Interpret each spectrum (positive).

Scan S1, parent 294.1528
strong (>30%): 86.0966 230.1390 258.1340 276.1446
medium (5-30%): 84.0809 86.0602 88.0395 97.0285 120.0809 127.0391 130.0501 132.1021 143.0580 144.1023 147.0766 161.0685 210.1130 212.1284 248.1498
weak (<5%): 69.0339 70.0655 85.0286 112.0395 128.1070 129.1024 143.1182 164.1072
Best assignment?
Ion C12H24NO7+, likely [M+H]+ of C12H23NO7; structure open. RT 0.9 min.
Candidates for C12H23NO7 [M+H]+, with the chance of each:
CC(C)CC(NC(C=O)C(O)C(O)C(O)CO)C(=O)O: 0.07
CC(C)CC(NCC(=O)C(O)C(O)C(O)CO)C(=O)O: 0.06
other: 0.87
Annotated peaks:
276.1446 = C12H22NO6+ (H2O lost)
258.1340 = C12H20NO5+ (2 H2O lost)
248.1498 = C11H22NO5+ (CH2O2 lost)
230.1390 = C11H20NO4+ (CH2O2 + H2O lost)
212.1284 = C11H18NO3+ (CH6O4 lost)
210.1130 = C11H16NO3+ (CH8O4 lost)
144.1023 = C7H14NO2+
132.1021 = C6H14NO2+
130.0501 = C5H8NO3+
127.0391 = C6H7O3+
120.0809 = C8H10N+
97.0285 = C5H5O2+
88.0395 = C3H6NO2+
86.0966 = C5H12N+
86.0602 = C4H8NO+
84.0809 = C5H10N+
70.0655 = C4H8N+

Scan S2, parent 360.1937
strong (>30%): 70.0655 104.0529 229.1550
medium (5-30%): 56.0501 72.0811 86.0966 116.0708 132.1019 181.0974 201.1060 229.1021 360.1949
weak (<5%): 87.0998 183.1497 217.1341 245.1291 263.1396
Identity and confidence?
Composition C16H30N3O4S+; not identified further. Possibly formed in the source. RT 3.2 min.
Annotated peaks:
360.1949 = C16H30N3O4S+ precursor
263.1396 = C14H19N2O3+ (C2H11NOS lost)
229.1550 = C11H21N2O3+
229.1021 = C10H17N2O2S+
217.1341 = C13H17N2O+
201.1060 = C9H17N2OS+
183.1497 = C10H19N2O+
181.0974 = C9H13N2O2+
132.1019 = C6H14NO2+
116.0708 = C5H10NO2+
104.0529 = C4H10NS+
86.0966 = C5H12N+
72.0811 = C4H10N+
70.0655 = C4H8N+
56.0501 = C3H6N+

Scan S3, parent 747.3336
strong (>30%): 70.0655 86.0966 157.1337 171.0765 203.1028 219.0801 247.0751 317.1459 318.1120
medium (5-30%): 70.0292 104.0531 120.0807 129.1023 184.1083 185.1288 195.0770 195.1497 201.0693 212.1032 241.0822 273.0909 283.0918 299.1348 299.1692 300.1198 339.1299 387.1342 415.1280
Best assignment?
Formula only (level 4): ion C29H55N4O16S+; adduct uncertain. RT 4.0 min.
Annotated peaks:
415.1280 = C15H27O11S+
300.1198 = C12H18N3O6+
241.0822 = C10H13N2O5+
212.1032 = C9H14N3O3+
203.1028 = C8H15N2O4+
195.1497 = C11H19N2O+
195.0770 = C9H11N2O3+
185.1288 = C9H17N2O2+
184.1083 = C8H14N3O2+
171.0765 = C7H11N2O3+
157.1337 = C8H17N2O+
129.1023 = C6H13N2O+
120.0807 = C8H10N+
104.0531 = C4H10NS+
86.0966 = C5H12N+
70.0655 = C4H8N+
70.0292 = C3H4NO+

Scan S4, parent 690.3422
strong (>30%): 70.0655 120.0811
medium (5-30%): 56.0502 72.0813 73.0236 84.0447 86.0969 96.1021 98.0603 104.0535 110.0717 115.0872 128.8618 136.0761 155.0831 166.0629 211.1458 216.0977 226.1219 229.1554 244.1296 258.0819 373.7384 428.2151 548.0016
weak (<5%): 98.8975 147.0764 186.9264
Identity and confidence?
Ion C30H49N7NaO10+, likely [M+Na]+ of C30H49N7O10; structure open. Another ion of the same compound would help confirm this. RT 4.9 min.
Annotated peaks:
226.1219 = C15H16NO+
166.0629 = C10H9NNa+
147.0764 = C5H11N2O3+
136.0761 = C8H10NO+
120.0811 = C8H10N+
115.0872 = C5H11N2O+
110.0717 = C5H8N3+
98.0603 = C5H8NO+
86.0969 = C5H12N+
84.0447 = C4H6NO+
72.0813 = C4H10N+
70.0655 = C4H8N+
56.0502 = C3H6N+

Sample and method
Acquired on: Q Exactive
Preparation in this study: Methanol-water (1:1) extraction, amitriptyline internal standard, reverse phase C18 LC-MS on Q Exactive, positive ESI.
Treatment: IQ
Extract: methanol-water (1:1)
Method: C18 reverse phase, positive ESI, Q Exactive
Time: 12 h
Medium: diluted BHI
Run type: medium control
Setting: anaerobic
Project: Bacteroides thetaiotaomicron
